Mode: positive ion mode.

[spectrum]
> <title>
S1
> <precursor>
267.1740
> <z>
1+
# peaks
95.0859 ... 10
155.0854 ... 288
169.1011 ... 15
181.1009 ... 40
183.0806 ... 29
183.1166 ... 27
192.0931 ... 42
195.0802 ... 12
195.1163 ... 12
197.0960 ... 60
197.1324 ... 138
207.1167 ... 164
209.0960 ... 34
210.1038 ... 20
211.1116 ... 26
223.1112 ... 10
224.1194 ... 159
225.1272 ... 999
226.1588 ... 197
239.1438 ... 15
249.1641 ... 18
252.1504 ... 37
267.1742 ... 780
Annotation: Ion formula C19H23O+; adduct and structure open. Estimated probability 1.00. Elutes at 640 s.
Peak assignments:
  267.1742 C19H23O+ precursor
  225.1272 C16H17O+ loss of C3H6
  224.1194 C16H16O+•
  207.1167 C16H15+ loss of C3H8O
  197.1324 C15H17+ loss of C4H6O
  197.0960 C14H13O+ loss of C5H10
  181.1009 C14H13+ loss of C5H10O
  155.0854 C12H11+ loss of C7H12O

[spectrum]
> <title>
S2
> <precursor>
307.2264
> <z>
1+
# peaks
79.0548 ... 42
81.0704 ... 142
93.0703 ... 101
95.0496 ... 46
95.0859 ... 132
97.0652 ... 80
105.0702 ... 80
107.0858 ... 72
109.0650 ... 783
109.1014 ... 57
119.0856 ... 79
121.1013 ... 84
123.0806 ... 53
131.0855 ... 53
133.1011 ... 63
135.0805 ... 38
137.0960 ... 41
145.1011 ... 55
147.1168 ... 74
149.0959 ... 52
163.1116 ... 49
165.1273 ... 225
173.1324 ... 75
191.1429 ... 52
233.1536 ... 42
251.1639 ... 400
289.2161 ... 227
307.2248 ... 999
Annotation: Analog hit: FA 18:3 | [M+H]+ | delta +27.9949 | +CO. So [M+H]+ of C19H30O3. Treat the relationship as a lead only. Elutes at 642 s.
Peak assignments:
  307.2248 C19H31O3+ precursor
  289.2161 C19H29O2+ loss of H2O
  251.1639 C15H23O3+ loss of C4H8
  191.1429 C13H19O+ loss of C6H12O2
  173.1324 C13H17+ loss of C6H14O3
  165.1273 C11H17O+ loss of C8H14O2
  163.1116 C11H15O+ loss of C8H16O2
  149.0959 C10H13O+ loss of C9H18O2
  147.1168 C11H15+ loss of C8H16O3
  145.1011 C11H13+ loss of C8H18O3
  137.0960 C9H13O+ loss of C10H18O2
  135.0805 C9H11O+ loss of C10H20O2
  133.1011 C10H13+ loss of C9H18O3
  131.0855 C10H11+ loss of C9H20O3
  123.0806 C8H11O+ loss of C11H20O2
  121.1013 C9H13+ loss of C10H18O3
  119.0856 C9H11+ loss of C10H20O3
  109.1014 C8H13+ loss of C11H18O3
  109.0650 C7H9O+ loss of C12H22O2
  107.0858 C8H11+
  105.0702 C8H9+
  97.0652 C6H9O+
  95.0859 C7H11+
  95.0496 C6H7O+
  93.0703 C7H9+
  81.0704 C6H9+
  79.0548 C6H7+

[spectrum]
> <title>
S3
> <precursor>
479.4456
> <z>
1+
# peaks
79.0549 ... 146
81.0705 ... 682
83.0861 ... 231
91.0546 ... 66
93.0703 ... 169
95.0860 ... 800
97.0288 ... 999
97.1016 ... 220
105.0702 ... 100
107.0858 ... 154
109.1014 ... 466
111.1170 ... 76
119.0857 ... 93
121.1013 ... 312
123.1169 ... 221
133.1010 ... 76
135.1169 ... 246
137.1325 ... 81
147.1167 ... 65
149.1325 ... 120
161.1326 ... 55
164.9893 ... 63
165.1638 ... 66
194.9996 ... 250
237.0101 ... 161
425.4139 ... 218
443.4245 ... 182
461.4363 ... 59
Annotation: Ion formula C31H59O3+; adduct and structure open. Estimated probability 0.99. Elutes at 642 s.
Peak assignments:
  461.4363 C31H57O2+ loss of H2O
  443.4245 C31H55O+ loss of 2 H2O
  425.4139 C31H53+ loss of 3 H2O
  165.1638 C12H21+
  161.1326 C12H17+
  149.1325 C11H17+
  147.1167 C11H15+
  137.1325 C10H17+
  135.1169 C10H15+
  133.1010 C10H13+
  123.1169 C9H15+
  121.1013 C9H13+
  119.0857 C9H11+
  111.1170 C8H15+
  109.1014 C8H13+
  107.0858 C8H11+
  105.0702 C8H9+
  97.1016 C7H13+
  97.0288 C5H5O2+
  95.0860 C7H11+
  93.0703 C7H9+
  91.0546 C7H7+
  83.0861 C6H11+
  81.0705 C6H9+
  79.0549 C6H7+

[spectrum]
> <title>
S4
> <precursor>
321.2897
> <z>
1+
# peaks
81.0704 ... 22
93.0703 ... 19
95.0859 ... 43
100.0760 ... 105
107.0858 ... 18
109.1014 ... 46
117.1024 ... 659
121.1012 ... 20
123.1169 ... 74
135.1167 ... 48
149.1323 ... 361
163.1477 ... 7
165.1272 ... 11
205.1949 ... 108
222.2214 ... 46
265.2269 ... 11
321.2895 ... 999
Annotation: Likely formula C20H36N2O ([M+H]+, ion C20H37N2O+). Class: Prenol lipids. Estimated probability 0.93. Elutes at 643 s.
Peak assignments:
  321.2895 C20H37N2O+ precursor
  222.2214 C15H28N+ loss of C5H9NO
  205.1949 C15H25+ loss of C5H12N2O
  149.1323 C11H17+ loss of C9H20N2O
  135.1167 C10H15+ loss of C10H22N2O
  123.1169 C9H15+ loss of C11H22N2O
  117.1024 C5H13N2O+
  109.1014 C8H13+
  100.0760 C5H10NO+
  95.0859 C7H11+

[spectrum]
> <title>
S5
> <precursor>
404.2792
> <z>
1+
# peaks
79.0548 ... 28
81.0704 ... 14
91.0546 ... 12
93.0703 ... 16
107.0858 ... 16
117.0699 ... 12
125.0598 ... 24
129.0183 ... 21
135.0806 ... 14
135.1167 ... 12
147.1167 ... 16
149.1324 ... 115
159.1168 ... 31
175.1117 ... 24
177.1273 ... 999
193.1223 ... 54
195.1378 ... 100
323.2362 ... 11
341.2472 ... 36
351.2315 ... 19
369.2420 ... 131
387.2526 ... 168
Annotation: Ion formula C24H38NO4+; adduct and structure open. Estimated probability 0.99. Elutes at 644 s.
Peak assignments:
  387.2526 C24H35O4+ loss of NH3
  369.2420 C24H33O3+ loss of H2O + NH3
  195.1378 C12H19O2+
  193.1223 C12H17O2+
  177.1273 C12H17O+
  149.1324 C11H17+

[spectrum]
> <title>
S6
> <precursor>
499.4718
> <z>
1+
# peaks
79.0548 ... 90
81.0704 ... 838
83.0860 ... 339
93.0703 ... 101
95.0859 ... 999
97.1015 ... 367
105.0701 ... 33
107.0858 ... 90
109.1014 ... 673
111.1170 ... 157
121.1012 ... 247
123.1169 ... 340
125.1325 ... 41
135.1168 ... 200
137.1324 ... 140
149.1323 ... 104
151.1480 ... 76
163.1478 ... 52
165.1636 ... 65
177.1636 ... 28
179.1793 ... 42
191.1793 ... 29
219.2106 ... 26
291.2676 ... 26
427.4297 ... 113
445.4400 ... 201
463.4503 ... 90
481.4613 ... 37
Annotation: Ion formula C31H63O4+; adduct and structure open. Estimated probability 1.00. Elutes at 645 s.
Peak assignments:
  463.4503 C31H59O2+ loss of 2 H2O
  445.4400 C31H57O+ loss of 3 H2O
  427.4297 C31H55+ loss of H8O4
  179.1793 C13H23+
  165.1636 C12H21+
  163.1478 C12H19+
  151.1480 C11H19+
  149.1323 C11H17+
  137.1324 C10H17+
  135.1168 C10H15+
  125.1325 C9H17+
  123.1169 C9H15+
  121.1012 C9H13+
  111.1170 C8H15+
  109.1014 C8H13+
  107.0858 C8H11+
  97.1015 C7H13+
  95.0859 C7H11+
  93.0703 C7H9+
  83.0860 C6H11+
  81.0704 C6H9+
  79.0548 C6H7+

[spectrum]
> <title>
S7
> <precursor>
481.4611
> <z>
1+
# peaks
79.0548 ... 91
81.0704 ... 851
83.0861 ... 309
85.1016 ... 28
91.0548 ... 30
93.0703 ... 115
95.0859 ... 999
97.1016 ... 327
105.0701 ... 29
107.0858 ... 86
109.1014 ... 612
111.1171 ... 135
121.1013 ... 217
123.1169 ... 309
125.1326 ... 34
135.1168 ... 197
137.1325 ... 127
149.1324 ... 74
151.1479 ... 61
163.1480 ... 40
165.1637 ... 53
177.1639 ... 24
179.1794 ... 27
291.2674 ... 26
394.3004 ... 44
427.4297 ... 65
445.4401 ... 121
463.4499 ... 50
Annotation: Ion formula C31H61O3+; adduct and structure open. Estimated probability 0.99. Elutes at 645 s.
Possible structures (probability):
  19,27-dimethyl-28-oxononacosanoic acid, CC(=O)C(C)CCCCCCCC(C)CCCCCCCCCCCCCCCCCC(=O)O as [M+H]+ (0.06)
  cyclohentriacontane-1,1,2,2-tetrol, OC1(O)CCCCCCCCCCCCCCCCCCCCCCCCCCCCCC1(O)O as [M+H-H2O]+ (0.04)
  other (0.90)
Peak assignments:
  445.4401 C31H57O+ loss of 2 H2O
  427.4297 C31H55+ loss of 3 H2O
  165.1637 C12H21+
  163.1480 C12H19+
  151.1479 C11H19+
  149.1324 C11H17+
  137.1325 C10H17+
  135.1168 C10H15+
  123.1169 C9H15+
  121.1013 C9H13+
  111.1171 C8H15+
  109.1014 C8H13+
  107.0858 C8H11+
  97.1016 C7H13+
  95.0859 C7H11+
  93.0703 C7H9+
  83.0861 C6H11+
  81.0704 C6H9+
  79.0548 C6H7+

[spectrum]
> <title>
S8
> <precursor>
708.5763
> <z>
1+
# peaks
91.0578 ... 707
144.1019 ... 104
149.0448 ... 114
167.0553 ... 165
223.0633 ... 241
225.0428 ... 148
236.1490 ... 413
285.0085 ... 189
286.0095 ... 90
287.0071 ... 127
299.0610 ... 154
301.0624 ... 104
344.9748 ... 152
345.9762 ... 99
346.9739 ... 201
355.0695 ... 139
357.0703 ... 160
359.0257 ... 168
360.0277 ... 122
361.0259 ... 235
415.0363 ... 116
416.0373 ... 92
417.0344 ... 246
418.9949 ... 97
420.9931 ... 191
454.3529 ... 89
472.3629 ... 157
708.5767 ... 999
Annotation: Lipid: DGTS 32:2 (C42H77NO7, [M+H]+). Elutes at 651 s.
Peak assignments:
  708.5767 C42H78NO7+ precursor
  472.3629 C26H50NO6+
  454.3529 C26H48NO5+
  236.1490 C10H22NO5+
  167.0553 C5H11O6+
  149.0448 C5H9O5+
  144.1019 C7H14NO2+

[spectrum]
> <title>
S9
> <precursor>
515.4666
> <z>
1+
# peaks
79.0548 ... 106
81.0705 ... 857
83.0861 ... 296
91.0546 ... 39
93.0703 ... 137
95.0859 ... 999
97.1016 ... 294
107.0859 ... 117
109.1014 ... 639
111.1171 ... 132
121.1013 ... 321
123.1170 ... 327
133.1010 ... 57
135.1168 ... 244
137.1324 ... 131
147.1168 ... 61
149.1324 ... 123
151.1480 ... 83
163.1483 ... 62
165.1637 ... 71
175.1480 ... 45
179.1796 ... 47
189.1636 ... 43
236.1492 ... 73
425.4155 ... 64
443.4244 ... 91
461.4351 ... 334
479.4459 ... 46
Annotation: Likely formula C31H62O5 ([M+H]+, ion C31H63O5+). Estimated probability 0.98. Elutes at 653 s.
Possible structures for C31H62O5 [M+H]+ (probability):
  2-[2,2,3,3-tetrakis(2-hydroxyethyl)cyclohenicosyl]ethanol, OCCC1CCCCCCCCCCCCCCCCCCC(CCO)(CCO)C1(CCO)CCO (0.15)
  [2,2,3,3-tetrakis(hydroxymethyl)cyclohexacosyl]methanol, OCC1CCCCCCCCCCCCCCCCCCCCCCCC(CO)(CO)C1(CO)CO (0.06)
  other (0.79)
Peak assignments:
  479.4459 C31H59O3+ loss of 2 H2O
  461.4351 C31H57O2+ loss of 3 H2O
  443.4244 C31H55O+ loss of H8O4
  425.4155 C31H53+ loss of H10O5
  189.1636 C14H21+
  179.1796 C13H23+
  175.1480 C13H19+
  165.1637 C12H21+
  163.1483 C12H19+
  151.1480 C11H19+
  149.1324 C11H17+
  147.1168 C11H15+
  137.1324 C10H17+
  135.1168 C10H15+
  133.1010 C10H13+
  123.1170 C9H15+
  121.1013 C9H13+
  111.1171 C8H15+
  109.1014 C8H13+
  107.0859 C8H11+
  97.1016 C7H13+
  95.0859 C7H11+
  93.0703 C7H9+
  83.0861 C6H11+
  81.0705 C6H9+
  79.0548 C6H7+

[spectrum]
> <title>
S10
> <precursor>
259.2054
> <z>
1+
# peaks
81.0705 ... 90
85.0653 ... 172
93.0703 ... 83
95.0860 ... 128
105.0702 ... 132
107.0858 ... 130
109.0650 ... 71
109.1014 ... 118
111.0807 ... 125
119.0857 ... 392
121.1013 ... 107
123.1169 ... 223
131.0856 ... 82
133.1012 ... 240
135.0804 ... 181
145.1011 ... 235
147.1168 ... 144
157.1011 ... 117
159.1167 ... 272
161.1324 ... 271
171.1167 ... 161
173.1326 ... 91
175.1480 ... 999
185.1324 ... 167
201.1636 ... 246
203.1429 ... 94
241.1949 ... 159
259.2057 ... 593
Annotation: Ion formula C18H27O+; adduct and structure open. Class: Prenol lipids. Estimated probability 1.00. Elutes at 658 s.
Peak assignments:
  259.2057 C18H27O+ precursor
  241.1949 C18H25+ loss of H2O
  203.1429 C14H19O+ loss of C4H8
  201.1636 C15H21+ loss of C3H6O
  185.1324 C14H17+ loss of C4H10O
  175.1480 C13H19+ loss of C5H8O
  173.1326 C13H17+ loss of C5H10O
  171.1167 C13H15+ loss of C5H12O
  161.1324 C12H17+ loss of C6H10O
  159.1167 C12H15+ loss of C6H12O
  157.1011 C12H13+ loss of C6H14O
  147.1168 C11H15+ loss of C7H12O
  145.1011 C11H13+ loss of C7H14O
  135.0804 C9H11O+ loss of C9H16
  133.1012 C10H13+ loss of C8H14O
  131.0856 C10H11+ loss of C8H16O
  123.1169 C9H15+ loss of C9H12O
  121.1013 C9H13+ loss of C9H14O
  119.0857 C9H11+ loss of C9H16O
  111.0807 C7H11O+ loss of C11H16
  109.1014 C8H13+ loss of C10H14O
  109.0650 C7H9O+ loss of C11H18
  107.0858 C8H11+ loss of C10H16O
  105.0702 C8H9+ loss of C10H18O
  95.0860 C7H11+ loss of C11H16O
  93.0703 C7H9+ loss of C11H18O
  85.0653 C5H9O+ loss of C13H18
  81.0705 C6H9+ loss of C12H18O

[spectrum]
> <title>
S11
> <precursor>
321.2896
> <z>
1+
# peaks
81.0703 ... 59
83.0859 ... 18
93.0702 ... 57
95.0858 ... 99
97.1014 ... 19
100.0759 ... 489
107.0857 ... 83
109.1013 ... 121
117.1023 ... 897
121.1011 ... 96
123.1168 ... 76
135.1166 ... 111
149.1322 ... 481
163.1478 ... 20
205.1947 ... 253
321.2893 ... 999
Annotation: Likely formula C20H36N2O ([M+H]+, ion C20H37N2O+). Class: Prenol lipids. Estimated probability 0.93. Elutes at 663 s.
Peak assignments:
  321.2893 C20H37N2O+ precursor
  205.1947 C15H25+ loss of C5H12N2O
  149.1322 C11H17+ loss of C9H20N2O
  135.1166 C10H15+ loss of C10H22N2O
  123.1168 C9H15+ loss of C11H22N2O
  121.1011 C9H13+
  117.1023 C5H13N2O+
  109.1013 C8H13+
  107.0857 C8H11+
  100.0759 C5H10NO+
  95.0858 C7H11+
  93.0702 C7H9+
  81.0703 C6H9+

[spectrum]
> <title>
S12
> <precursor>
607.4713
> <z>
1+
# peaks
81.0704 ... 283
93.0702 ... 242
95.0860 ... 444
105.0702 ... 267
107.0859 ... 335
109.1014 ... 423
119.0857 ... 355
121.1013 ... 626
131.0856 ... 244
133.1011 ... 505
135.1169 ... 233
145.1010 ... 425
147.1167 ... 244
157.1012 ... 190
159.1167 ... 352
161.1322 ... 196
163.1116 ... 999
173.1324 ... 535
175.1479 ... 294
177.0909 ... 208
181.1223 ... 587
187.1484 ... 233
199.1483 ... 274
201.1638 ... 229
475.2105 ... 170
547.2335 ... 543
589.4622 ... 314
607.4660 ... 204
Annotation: Best ion formula, uncertain: C40H63O4+. Estimated probability 0.89. Elutes at 667 s.
Peak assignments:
  607.4660 C40H63O4+ precursor
  589.4622 C40H61O3+ loss of H2O
  201.1638 C15H21+
  199.1483 C15H19+
  187.1484 C14H19+
  181.1223 C11H17O2+
  177.0909 C11H13O2+
  175.1479 C13H19+
  173.1324 C13H17+
  163.1116 C11H15O+
  161.1322 C12H17+
  159.1167 C12H15+
  157.1012 C12H13+
  147.1167 C11H15+
  145.1010 C11H13+
  135.1169 C10H15+
  133.1011 C10H13+
  131.0856 C10H11+
  121.1013 C9H13+
  119.0857 C9H11+
  109.1014 C8H13+
  107.0859 C8H11+
  105.0702 C8H9+
  95.0860 C7H11+
  93.0702 C7H9+
  81.0704 C6H9+

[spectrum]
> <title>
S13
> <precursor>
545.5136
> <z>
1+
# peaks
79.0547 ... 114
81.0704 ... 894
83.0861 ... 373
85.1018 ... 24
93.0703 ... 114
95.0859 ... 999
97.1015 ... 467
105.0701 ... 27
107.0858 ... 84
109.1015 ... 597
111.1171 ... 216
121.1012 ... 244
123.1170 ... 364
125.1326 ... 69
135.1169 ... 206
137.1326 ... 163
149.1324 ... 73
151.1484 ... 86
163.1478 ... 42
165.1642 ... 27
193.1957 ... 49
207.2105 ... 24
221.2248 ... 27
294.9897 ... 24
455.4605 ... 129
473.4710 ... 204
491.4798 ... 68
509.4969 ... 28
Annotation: Likely formula C33H68O5 ([M+H]+, ion C33H69O5+). Estimated probability 0.98. Elutes at 669 s.
Peak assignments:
  473.4710 C33H61O+ loss of H8O4
  455.4605 C33H59+ loss of H10O5
  193.1957 C14H25+
  163.1478 C12H19+
  151.1484 C11H19+
  149.1324 C11H17+
  137.1326 C10H17+
  135.1169 C10H15+
  125.1326 C9H17+
  123.1170 C9H15+
  121.1012 C9H13+
  111.1171 C8H15+
  109.1015 C8H13+
  107.0858 C8H11+
  97.1015 C7H13+
  95.0859 C7H11+
  93.0703 C7H9+
  83.0861 C6H11+
  81.0704 C6H9+
  79.0547 C6H7+

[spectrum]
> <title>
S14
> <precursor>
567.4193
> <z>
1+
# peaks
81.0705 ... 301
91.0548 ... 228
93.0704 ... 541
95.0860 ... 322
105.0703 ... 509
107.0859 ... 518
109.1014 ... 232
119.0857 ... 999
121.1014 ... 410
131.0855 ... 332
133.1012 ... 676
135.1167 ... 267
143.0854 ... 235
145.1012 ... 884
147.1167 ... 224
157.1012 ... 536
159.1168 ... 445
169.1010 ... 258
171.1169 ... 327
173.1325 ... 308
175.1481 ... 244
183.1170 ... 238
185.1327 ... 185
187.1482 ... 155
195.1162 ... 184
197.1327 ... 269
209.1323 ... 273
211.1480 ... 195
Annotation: Ion formula C40H55O2+; adduct and structure open. Class: Prenol lipids. Estimated probability 1.00. Elutes at 672 s.
Peak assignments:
  211.1480 C16H19+
  209.1323 C16H17+
  197.1327 C15H17+
  195.1162 C15H15+
  187.1482 C14H19+
  185.1327 C14H17+
  183.1170 C14H15+
  175.1481 C13H19+
  173.1325 C13H17+
  171.1169 C13H15+
  169.1010 C13H13+
  159.1168 C12H15+
  157.1012 C12H13+
  147.1167 C11H15+
  145.1012 C11H13+
  143.0854 C11H11+
  135.1167 C10H15+
  133.1012 C10H13+
  131.0855 C10H11+
  121.1014 C9H13+
  119.0857 C9H11+
  109.1014 C8H13+
  107.0859 C8H11+
  105.0703 C8H9+
  95.0860 C7H11+
  93.0704 C7H9+
  91.0548 C7H7+
  81.0705 C6H9+

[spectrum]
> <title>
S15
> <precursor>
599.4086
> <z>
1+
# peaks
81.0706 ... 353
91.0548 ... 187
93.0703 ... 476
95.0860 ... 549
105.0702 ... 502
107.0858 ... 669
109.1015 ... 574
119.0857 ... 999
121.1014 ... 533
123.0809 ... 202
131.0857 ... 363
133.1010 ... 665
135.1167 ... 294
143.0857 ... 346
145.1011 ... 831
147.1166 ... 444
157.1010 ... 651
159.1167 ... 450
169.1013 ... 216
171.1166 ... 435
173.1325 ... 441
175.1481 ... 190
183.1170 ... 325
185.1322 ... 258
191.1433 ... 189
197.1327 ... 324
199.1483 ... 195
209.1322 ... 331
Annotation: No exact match. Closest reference: Nostoxanthin, CC(C=CC=C(C)C=CC1=C(C)CC(O)C(O)C1(C)C)=CC=CC=C(C)C=CC=C(C)C=CC1=C(C)CC(O)C(O)C1(C)C ([M+H]+ 601.4251), shifted by -2.0157 (-H2). Likely C40H54O4, observed as [M+H]+. Reads as two fewer hydrogens (one more ring or double bond). The scaffold is a hypothesis. Elutes at 680 s.
Peak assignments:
  209.1322 C16H17+
  199.1483 C15H19+
  197.1327 C15H17+
  191.1433 C13H19O+
  185.1322 C14H17+
  183.1170 C14H15+
  175.1481 C13H19+
  173.1325 C13H17+
  171.1166 C13H15+
  169.1013 C13H13+
  159.1167 C12H15+
  157.1010 C12H13+
  147.1166 C11H15+
  145.1011 C11H13+
  143.0857 C11H11+
  135.1167 C10H15+
  133.1010 C10H13+
  131.0857 C10H11+
  121.1014 C9H13+
  119.0857 C9H11+
  109.1015 C8H13+
  107.0858 C8H11+
  105.0702 C8H9+
  95.0860 C7H11+
  93.0703 C7H9+
  91.0548 C7H7+

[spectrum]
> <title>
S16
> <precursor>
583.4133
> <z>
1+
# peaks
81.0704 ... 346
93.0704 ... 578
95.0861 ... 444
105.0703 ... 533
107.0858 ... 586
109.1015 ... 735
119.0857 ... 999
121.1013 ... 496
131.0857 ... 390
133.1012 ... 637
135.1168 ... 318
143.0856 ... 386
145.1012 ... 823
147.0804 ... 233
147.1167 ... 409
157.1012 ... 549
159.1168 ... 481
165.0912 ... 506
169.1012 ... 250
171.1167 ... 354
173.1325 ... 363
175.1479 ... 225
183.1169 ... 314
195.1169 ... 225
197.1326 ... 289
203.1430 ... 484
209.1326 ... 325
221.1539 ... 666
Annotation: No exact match. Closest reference: Antheraxanthin, CC(C=CC=C(C)C=CC1=C(C)CC(O)CC1(C)C)=CC=CC=C(C)C=CC=C(C)C=CC12OC1(C)CC(O)CC2(C)C ([M+H]+ 585.4302), shifted by -2.0157 (-H2). So [M+H]+ of C40H54O3. Likely change: two fewer hydrogens (one more ring or double bond). The formula is firmer than the structure. Elutes at 693 s.
Peak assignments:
  221.1539 C14H21O2+
  209.1326 C16H17+
  203.1430 C14H19O+
  197.1326 C15H17+
  195.1169 C15H15+
  183.1169 C14H15+
  175.1479 C13H19+
  173.1325 C13H17+
  171.1167 C13H15+
  169.1012 C13H13+
  165.0912 C10H13O2+
  159.1168 C12H15+
  157.1012 C12H13+
  147.1167 C11H15+
  145.1012 C11H13+
  143.0856 C11H11+
  135.1168 C10H15+
  133.1012 C10H13+
  131.0857 C10H11+
  121.1013 C9H13+
  119.0857 C9H11+
  109.1015 C8H13+
  107.0858 C8H11+
  105.0703 C8H9+
  95.0861 C7H11+
  93.0704 C7H9+

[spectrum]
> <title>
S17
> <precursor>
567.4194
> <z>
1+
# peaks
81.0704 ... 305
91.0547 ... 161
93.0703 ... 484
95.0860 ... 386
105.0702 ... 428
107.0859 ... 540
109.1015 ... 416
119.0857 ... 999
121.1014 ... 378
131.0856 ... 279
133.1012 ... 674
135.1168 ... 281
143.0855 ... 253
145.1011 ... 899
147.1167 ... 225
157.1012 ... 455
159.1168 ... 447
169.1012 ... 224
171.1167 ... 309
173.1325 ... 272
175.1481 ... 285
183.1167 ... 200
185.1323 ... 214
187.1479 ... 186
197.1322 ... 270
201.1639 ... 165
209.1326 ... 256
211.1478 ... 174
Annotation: Ion formula C40H55O2+; adduct and structure open. Estimated probability 1.00. Elutes at 696 s.
Peak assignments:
  211.1478 C16H19+
  209.1326 C16H17+
  201.1639 C15H21+
  197.1322 C15H17+
  187.1479 C14H19+
  185.1323 C14H17+
  183.1167 C14H15+
  175.1481 C13H19+
  173.1325 C13H17+
  171.1167 C13H15+
  169.1012 C13H13+
  159.1168 C12H15+
  157.1012 C12H13+
  147.1167 C11H15+
  145.1011 C11H13+
  143.0855 C11H11+
  135.1168 C10H15+
  133.1012 C10H13+
  131.0856 C10H11+
  121.1014 C9H13+
  119.0857 C9H11+
  109.1015 C8H13+
  107.0859 C8H11+
  105.0702 C8H9+
  95.0860 C7H11+
  93.0703 C7H9+
  91.0547 C7H7+
  81.0704 C6H9+

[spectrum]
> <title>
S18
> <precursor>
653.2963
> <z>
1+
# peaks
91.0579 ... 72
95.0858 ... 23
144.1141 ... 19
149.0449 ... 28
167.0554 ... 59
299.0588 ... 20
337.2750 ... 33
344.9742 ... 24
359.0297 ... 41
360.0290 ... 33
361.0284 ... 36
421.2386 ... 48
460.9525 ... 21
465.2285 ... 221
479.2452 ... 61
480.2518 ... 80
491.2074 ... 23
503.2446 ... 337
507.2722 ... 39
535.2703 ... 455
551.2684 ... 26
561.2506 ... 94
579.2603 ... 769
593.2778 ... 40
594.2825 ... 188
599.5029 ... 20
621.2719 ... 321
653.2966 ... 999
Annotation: Likely formula C37H40N4O7 ([M+H]+, ion C37H41N4O7+). Class: Tetrapyrroles and derivatives. Estimated probability 0.95. Elutes at 709 s.
Possible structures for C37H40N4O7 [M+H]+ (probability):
  C=Cc1c(C)c2cc3nc(c4c5nc(cc6[nH]c(cc1[nH]2)c(C)c6CC)C(C)=C5C(=O)OC4(OC)C(=O)OC)C(CCC(=O)OC)C3C (0.30)
  C=Cc1c2[nH]c(c1C)C=C1N=C(C(=C(O)C(=O)OC)C3=NC(=CC4=NC(=C2)C(C)=C4CC)C(C)=C3C(=O)OC)C(CCC(=O)OC)C1C (0.24)
  CCC1=C(C=O)c2cc3[nH]c(cc4nc(c5c6[nH]c(cc1n2)c(C)c6C(=O)C5(OC)C(=O)OC)C(CCC(=O)OC)C4C)c(C)c3CC (in silico) (0.03)
  other (0.43)
Peak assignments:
  653.2966 C37H41N4O7+ precursor
  621.2719 C36H37N4O6+ loss of CH4O
  593.2778 C35H37N4O5+ loss of C2H4O2
  579.2603 C34H35N4O5+ loss of C3H6O2
  561.2506 C34H33N4O4+ loss of C3H8O3
  479.2452 C30H31N4O2+ loss of C7H10O5
  167.0554 C5H11O6+

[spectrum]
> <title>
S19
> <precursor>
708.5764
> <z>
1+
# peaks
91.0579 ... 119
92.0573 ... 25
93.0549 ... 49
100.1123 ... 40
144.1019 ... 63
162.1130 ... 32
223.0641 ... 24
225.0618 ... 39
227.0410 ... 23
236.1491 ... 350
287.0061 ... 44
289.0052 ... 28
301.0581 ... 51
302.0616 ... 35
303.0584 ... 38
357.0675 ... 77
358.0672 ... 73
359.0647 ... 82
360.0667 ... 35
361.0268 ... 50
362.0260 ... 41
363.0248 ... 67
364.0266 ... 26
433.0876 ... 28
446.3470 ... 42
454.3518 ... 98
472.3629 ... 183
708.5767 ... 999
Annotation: DGTS 32:2, C42H77NO7, [M+H]+; DGTS or DGTA betaine lipid by its class-specific fragments. Elutes at 710 s.
Peak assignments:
  708.5767 C42H78NO7+ precursor
  472.3629 C26H50NO6+
  446.3470 C24H48NO6+
  236.1491 C10H22NO5+
  162.1130 C7H16NO3+
  144.1019 C7H14NO2+
  100.1123 C6H14N+
  93.0549 C3H9O3+

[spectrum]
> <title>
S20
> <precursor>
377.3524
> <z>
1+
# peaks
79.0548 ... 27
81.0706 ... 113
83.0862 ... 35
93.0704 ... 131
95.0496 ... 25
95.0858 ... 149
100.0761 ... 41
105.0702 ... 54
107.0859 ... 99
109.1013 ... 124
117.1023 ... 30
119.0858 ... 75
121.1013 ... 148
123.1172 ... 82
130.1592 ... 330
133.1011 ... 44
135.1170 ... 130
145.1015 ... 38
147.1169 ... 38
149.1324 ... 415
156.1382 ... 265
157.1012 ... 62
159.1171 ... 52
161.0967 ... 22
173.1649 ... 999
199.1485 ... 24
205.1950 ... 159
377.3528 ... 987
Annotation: Likely formula C24H44N2O ([M+H]+, ion C24H45N2O+). Class: Prenol lipids. Estimated probability 0.94. Elutes at 719 s.
Peak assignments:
  377.3528 C24H45N2O+ precursor
  205.1950 C15H25+ loss of C9H20N2O
  173.1649 C9H21N2O+
  159.1171 C12H15+
  157.1012 C12H13+
  156.1382 C9H18NO+
  149.1324 C11H17+
  135.1170 C10H15+
  133.1011 C10H13+
  130.1592 C8H20N+
  123.1172 C9H15+
  121.1013 C9H13+
  119.0858 C9H11+
  109.1013 C8H13+
  107.0859 C8H11+
  105.0702 C8H9+
  100.0761 C5H10NO+
  95.0858 C7H11+
  93.0704 C7H9+
  81.0706 C6H9+

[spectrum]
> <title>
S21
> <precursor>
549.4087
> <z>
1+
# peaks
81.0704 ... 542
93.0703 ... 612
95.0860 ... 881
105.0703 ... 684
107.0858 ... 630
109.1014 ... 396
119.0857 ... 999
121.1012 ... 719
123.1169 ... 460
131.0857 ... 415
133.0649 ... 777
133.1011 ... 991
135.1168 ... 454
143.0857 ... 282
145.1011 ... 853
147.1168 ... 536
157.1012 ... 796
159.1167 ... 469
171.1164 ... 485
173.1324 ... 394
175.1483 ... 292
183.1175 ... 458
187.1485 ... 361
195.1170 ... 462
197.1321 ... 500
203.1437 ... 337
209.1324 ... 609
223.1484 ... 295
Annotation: Best ion formula, uncertain: C40H53O+. Estimated probability 0.66. Elutes at 726 s.
Peak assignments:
  223.1484 C17H19+
  209.1324 C16H17+
  203.1437 C14H19O+
  197.1321 C15H17+
  195.1170 C15H15+
  187.1485 C14H19+
  183.1175 C14H15+
  175.1483 C13H19+
  173.1324 C13H17+
  171.1164 C13H15+
  159.1167 C12H15+
  157.1012 C12H13+
  147.1168 C11H15+
  145.1011 C11H13+
  143.0857 C11H11+
  135.1168 C10H15+
  133.1011 C10H13+
  133.0649 C9H9O+
  131.0857 C10H11+
  123.1169 C9H15+
  121.1012 C9H13+
  119.0857 C9H11+
  109.1014 C8H13+
  107.0858 C8H11+
  105.0703 C8H9+
  95.0860 C7H11+
  93.0703 C7H9+
  81.0704 C6H9+

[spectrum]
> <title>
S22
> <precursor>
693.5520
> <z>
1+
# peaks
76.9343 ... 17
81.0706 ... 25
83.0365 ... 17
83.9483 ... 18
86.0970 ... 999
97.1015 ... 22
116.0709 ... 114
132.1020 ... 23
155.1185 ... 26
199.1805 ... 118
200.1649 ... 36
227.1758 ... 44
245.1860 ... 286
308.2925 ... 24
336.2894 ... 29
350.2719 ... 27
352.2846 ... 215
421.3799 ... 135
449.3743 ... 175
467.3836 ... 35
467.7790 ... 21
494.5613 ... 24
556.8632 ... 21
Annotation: Likely formula C39H72N4O6 ([M+H]+, ion C39H73N4O6+). Class: Peptidomimetics. Estimated probability 0.92. Elutes at 730 s.
Peak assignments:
  449.3743 C27H49N2O3+
  421.3799 C26H49N2O2+
  352.2846 C21H38NO3+
  245.1860 C12H25N2O3+
  227.1758 C12H23N2O2+
  199.1805 C11H23N2O+
  116.0709 C5H10NO2+
  86.0970 C5H12N+

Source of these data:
Source given for the study: environmental samples
MS platform: Q Exactive
Preparation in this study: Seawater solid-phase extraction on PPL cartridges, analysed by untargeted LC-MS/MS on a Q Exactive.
Study design: Coastal seawater samples from Algoa Bay, South Africa, collected in 2019, were extracted and profiled by untargeted LC-MS/MS to characterise dissolved organic matter. Runs include DOM samples, Green and Salty sample groups, blanks and pooled QCs.
Material: coastal sea water DOM
Extract: PPL solid-phase extraction
Data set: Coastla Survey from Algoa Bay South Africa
